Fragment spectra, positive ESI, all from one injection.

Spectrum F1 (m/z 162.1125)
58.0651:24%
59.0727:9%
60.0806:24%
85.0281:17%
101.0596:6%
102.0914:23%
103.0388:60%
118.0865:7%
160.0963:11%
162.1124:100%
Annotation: Formula C7H15NO3, ion [M+H]+. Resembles Carnitine (C[N+](C)(C)CC(O)CC(=O)[O-]) but not peak for peak; possibly an isomer. Class: Organic nitrogen compounds / Organonitrogen compounds. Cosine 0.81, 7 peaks. tR 45 s.
Assigned peaks: 58.0651 = C3H8N+; 60.0806 = C3H10N+; 85.0281 = C4H5O2+; 102.0914 = C5H12NO+; 103.0388 = C4H7O3+; 162.1124 = C7H16NO3+ precursor

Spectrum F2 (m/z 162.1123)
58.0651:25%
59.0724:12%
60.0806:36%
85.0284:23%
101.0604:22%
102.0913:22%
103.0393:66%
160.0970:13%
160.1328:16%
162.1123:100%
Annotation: [M+H]+ of C7H15NO3. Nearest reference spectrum Carnitine, C[N+](C)(C)CC(O)CC(=O)[O-]; the fit is partial, so an isomer is as likely. (Organic nitrogen compounds > Organonitrogen compounds). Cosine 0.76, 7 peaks. tR 47 s.
Assigned peaks: 58.0651 = C3H8N+; 60.0806 = C3H10N+; 85.0284 = C4H5O2+; 102.0913 = C5H12NO+; 103.0393 = C4H7O3+; 162.1123 = C7H16NO3+ precursor

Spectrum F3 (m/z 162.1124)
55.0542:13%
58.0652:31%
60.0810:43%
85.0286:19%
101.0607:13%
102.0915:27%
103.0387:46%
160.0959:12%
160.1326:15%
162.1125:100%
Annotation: Composition C7H16NO3+; not identified further. Class: Organonitrogen compounds. (p = 1.00). tR 48 s.
Assigned peaks: 55.0542 = C4H7+; 58.0652 = C3H8N+; 60.0810 = C3H10N+; 85.0286 = C4H5O2+; 101.0607 = C5H9O2+; 102.0915 = C5H12NO+; 103.0387 = C4H7O3+; 162.1125 = C7H16NO3+ precursor

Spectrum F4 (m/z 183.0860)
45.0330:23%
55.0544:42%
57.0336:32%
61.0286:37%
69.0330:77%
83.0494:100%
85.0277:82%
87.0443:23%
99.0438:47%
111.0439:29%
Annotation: C6H15O6+; most likely C6H14O6 as [M+H]+. No structure assigned. (p = 0.97). tR 50 s.
Possible structures for C6H14O6 [M+H]+ (probability): Mannitol, OCC(O)C(O)C(O)C(O)CO 0.22; 3-[(1S)-1,2-dihydroxyethoxy]butane-1,2,4-triol, OCC(O)OC(CO)C(O)CO 0.04; not listed 0.74
Assigned peaks: 45.0330 = C2H5O+; 55.0544 = C4H7+; 57.0336 = C3H5O+; 61.0286 = C2H5O2+; 69.0330 = C4H5O+; 83.0494 = C5H7O+; 85.0277 = C4H5O2+; 87.0443 = C4H7O2+; 99.0438 = C5H7O2+; 111.0439 = C6H7O2+

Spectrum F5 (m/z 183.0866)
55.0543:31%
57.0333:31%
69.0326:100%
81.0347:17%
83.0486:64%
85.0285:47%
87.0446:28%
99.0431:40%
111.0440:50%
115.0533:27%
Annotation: Formula C6H14O6, ion [M+H]+. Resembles Mannitol (OCC(O)C(O)C(O)C(O)CO) but not peak for peak; possibly an isomer. Compound class: Organic oxygen compounds > Organooxygen compounds. tR 52 s.
Assigned peaks: 55.0543 = C4H7+; 57.0333 = C3H5O+; 69.0326 = C4H5O+; 83.0486 = C5H7O+; 85.0285 = C4H5O2+; 87.0446 = C4H7O2+; 99.0431 = C5H7O2+; 111.0440 = C6H7O2+

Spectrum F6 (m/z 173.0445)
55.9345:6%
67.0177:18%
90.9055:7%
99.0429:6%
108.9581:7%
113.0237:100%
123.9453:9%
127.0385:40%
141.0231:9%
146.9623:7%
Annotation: C7H9O5+; most likely C7H8O5 as [M+H]+. No structure assigned. (p = 0.93). tR 56 s.
Possible structures for C7H8O5 [M+H]+ (probability): 2-[(2S)-3-methoxy-5-oxo-2H-furan-2-yl]acetic acid, COC1=CC(=O)OC1CC(=O)O 0.21; COC(=O)C1(O)OC(=O)C=C1C (in silico) 0.03; not listed 0.76
Assigned peaks: 67.0177 = C4H3O+; 113.0237 = C5H5O3+; 127.0385 = C6H7O3+

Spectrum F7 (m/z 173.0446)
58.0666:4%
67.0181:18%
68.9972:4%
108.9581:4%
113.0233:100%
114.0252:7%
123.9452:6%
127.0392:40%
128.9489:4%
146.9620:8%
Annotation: C7H9O5+; most likely C7H8O5 as [M+H]+. No structure assigned. (p = 0.95). tR 57 s.
Possible structures for C7H8O5 [M+H]+ (probability): 2-[(2S)-3-methoxy-5-oxo-2H-furan-2-yl]acetic acid, COC1=CC(=O)OC1CC(=O)O 0.21; COC(=O)C1(O)OC(=O)C=C1C (in silico) 0.03; not listed 0.76
Assigned peaks: 67.0181 = C4H3O+; 68.9972 = C3HO2+; 113.0233 = C5H5O3+; 127.0392 = C6H7O3+

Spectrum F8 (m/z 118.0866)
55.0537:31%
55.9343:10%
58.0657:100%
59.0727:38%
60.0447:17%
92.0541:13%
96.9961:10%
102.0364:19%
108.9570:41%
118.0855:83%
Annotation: Composition C5H12NO2+; not identified further. (p = 0.98). tR 65 s.
Assigned peaks: 55.0537 = C4H7+; 58.0657 = C3H8N+; 60.0447 = C2H6NO+; 118.0855 = C5H12NO2+ precursor

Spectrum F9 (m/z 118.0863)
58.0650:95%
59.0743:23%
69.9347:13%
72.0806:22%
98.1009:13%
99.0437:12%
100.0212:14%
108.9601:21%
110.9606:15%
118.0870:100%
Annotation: Composition C5H12NO2+; not identified further. (p = 1.00). tR 66 s.
Assigned peaks: 58.0650 = C3H8N+; 72.0806 = C4H10N+; 118.0870 = C5H12NO2+ precursor

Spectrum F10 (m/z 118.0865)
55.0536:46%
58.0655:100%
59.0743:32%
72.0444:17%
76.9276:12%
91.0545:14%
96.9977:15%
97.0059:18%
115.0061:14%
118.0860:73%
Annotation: Composition C5H12NO2+; not identified further. (p = 0.99). tR 133 s.
Assigned peaks: 55.0536 = C4H7+; 58.0655 = C3H8N+; 72.0444 = C3H6NO+; 118.0860 = C5H12NO2+ precursor

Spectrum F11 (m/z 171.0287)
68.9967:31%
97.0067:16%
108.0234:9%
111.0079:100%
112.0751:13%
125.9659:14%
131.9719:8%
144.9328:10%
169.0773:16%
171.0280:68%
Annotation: Composition C7H7O5+; not identified further. (p = 0.98). tR 185 s.
Assigned peaks: 68.9967 = C3HO2+; 111.0079 = C5H3O3+; 171.0280 = C7H7O5+ precursor

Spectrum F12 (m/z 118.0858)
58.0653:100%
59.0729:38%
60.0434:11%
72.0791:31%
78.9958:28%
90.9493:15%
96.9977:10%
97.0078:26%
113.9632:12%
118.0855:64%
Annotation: Composition C5H12NO2+; not identified further. Class: Carboxylic acids and derivatives. (p = 1.00). tR 294 s.
Assigned peaks: 58.0653 = C3H8N+; 60.0434 = C2H6NO+; 118.0855 = C5H12NO2+ precursor

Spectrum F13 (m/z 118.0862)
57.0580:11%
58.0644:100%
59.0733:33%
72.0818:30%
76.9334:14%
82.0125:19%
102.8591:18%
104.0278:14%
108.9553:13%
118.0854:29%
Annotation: Composition C5H12NO2+; not identified further. Class: Carboxylic acids and derivatives. (p = 1.00). tR 294 s.
Assigned peaks: 58.0644 = C3H8N+; 72.0818 = C4H10N+; 118.0854 = C5H12NO2+ precursor

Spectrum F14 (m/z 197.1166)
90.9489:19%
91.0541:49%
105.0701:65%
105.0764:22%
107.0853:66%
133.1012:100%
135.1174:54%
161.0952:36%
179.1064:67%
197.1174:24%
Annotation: C11H17O3+; most likely C11H16O3 as [M+H]+. No structure assigned. (p = 0.95). tR 355 s.
Possible structures for C11H16O3 [M+H]+ (probability): Loliolide, CC1(C)CC(O)CC2(C)OC(=O)C=C12 0.47; 2-hydroxy-8-methyl-10-oxatricyclo[5.4.0.04,8]undecan-9-one, CC12C(=O)OCC3C(O)CC1CCC32 0.08; 8-hydroxy-5,5-dimethyl-4-oxatricyclo[5.2.1.02,6]decan-3-one, CC1(C)OC(=O)C2C3CC(O)C(C3)C21 0.06; CC(C)(O)C1C2CC3OC(=O)C1C3C2 0.03; not listed 0.36
Assigned peaks: 91.0541 = C7H7+; 105.0701 = C8H9+; 107.0853 = C8H11+; 133.1012 = C10H13+; 135.1174 = C10H15+; 161.0952 = C11H13O+; 179.1064 = C11H15O2+; 197.1174 = C11H17O3+ precursor

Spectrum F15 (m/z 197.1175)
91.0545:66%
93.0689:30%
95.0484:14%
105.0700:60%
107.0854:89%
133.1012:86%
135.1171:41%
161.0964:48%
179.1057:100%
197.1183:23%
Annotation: Loliolide, C11H16O3, [M+H]+, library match (level 2). SMILES CC1(C)CC(O)CC2(C)OC(=O)C=C12. (Benzofurans). tR 356 s.
Assigned peaks: 91.0545 = C7H7+; 93.0689 = C7H9+; 95.0484 = C6H7O+; 105.0700 = C8H9+; 107.0854 = C8H11+; 133.1012 = C10H13+; 135.1171 = C10H15+; 161.0964 = C11H13O+; 179.1057 = C11H15O2+; 197.1183 = C11H17O3+ precursor

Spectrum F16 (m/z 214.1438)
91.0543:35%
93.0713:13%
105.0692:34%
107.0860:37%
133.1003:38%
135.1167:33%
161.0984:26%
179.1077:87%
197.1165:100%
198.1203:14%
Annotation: C11H20NO3+; most likely C11H16O3 as [M+NH4]+. No structure assigned. (p = 0.97). tR 361 s.
Possible structures for C11H16O3 [M+NH4]+ (probability): Loliolide, CC1(C)CC(O)CC2(C)OC(=O)C=C12 0.48; 8-hydroxy-5,5-dimethyl-4-oxatricyclo[5.2.1.02,6]decan-3-one, CC1(C)OC(=O)C2C3CC(O)C(C3)C21 0.12; not listed 0.40
Assigned peaks: 91.0543 = C7H7+; 105.0692 = C8H9+; 107.0860 = C8H11+; 133.1003 = C10H13+; 135.1167 = C10H15+; 179.1077 = C11H15O2+; 197.1165 = C11H17O3+

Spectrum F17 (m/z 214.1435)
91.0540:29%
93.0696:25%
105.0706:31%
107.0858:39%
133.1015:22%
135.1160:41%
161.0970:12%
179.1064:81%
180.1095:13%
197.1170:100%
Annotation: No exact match. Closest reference: Homoanatoxin-a, CCC(=O)C1=CCCC2CCC1N2 ([M+H]+ 180.1383), shifted by +34.0055 (+H2O2). Likely C11H19NO3, observed as [M+H]+. The formula is firmer than the structure. tR 362 s.
Assigned peaks: 91.0540 = C7H7+; 93.0696 = C7H9+; 105.0706 = C8H9+; 107.0858 = C8H11+; 135.1160 = C10H15+; 179.1064 = C11H15O2+; 197.1170 = C11H17O3+

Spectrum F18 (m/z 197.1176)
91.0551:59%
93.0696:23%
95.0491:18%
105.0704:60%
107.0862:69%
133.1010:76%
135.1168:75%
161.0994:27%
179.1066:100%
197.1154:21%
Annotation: [M+H]+ of C11H16O3. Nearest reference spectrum Loliolide, CC1(C)CC(O)CC2(C)OC(=O)C=C12; the fit is partial, so an isomer is as likely. Class: Benzofurans. Possibly an in-source product of F17. tR 365 s.
Assigned peaks: 91.0551 = C7H7+; 93.0696 = C7H9+; 95.0491 = C6H7O+; 105.0704 = C8H9+; 107.0862 = C8H11+; 133.1010 = C10H13+; 135.1168 = C10H15+; 179.1066 = C11H15O2+; 197.1154 = C11H17O3+ precursor

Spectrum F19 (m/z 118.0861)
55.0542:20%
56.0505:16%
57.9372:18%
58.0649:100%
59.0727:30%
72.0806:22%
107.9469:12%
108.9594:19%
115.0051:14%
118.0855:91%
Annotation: Composition C5H12NO2+; not identified further. Class: Carboxylic acids and derivatives. (p = 1.00). tR 368 s.
Assigned peaks: 55.0542 = C4H7+; 58.0649 = C3H8N+; 72.0806 = C4H10N+; 118.0855 = C5H12NO2+ precursor

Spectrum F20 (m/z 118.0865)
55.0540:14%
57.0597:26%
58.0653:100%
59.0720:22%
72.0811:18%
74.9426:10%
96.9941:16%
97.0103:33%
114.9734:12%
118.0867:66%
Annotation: Composition C5H12NO2+; not identified further. (p = 0.98). tR 370 s.
Assigned peaks: 55.0540 = C4H7+; 58.0653 = C3H8N+; 72.0811 = C4H10N+; 118.0867 = C5H12NO2+ precursor

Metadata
Source: Dictyotales
MS platform: UHPLC-ESI-MS qTof
Preparation in this study: Algal samples extracted, analysed by UHPLC-ESI-qTOF MS/MS.
Project: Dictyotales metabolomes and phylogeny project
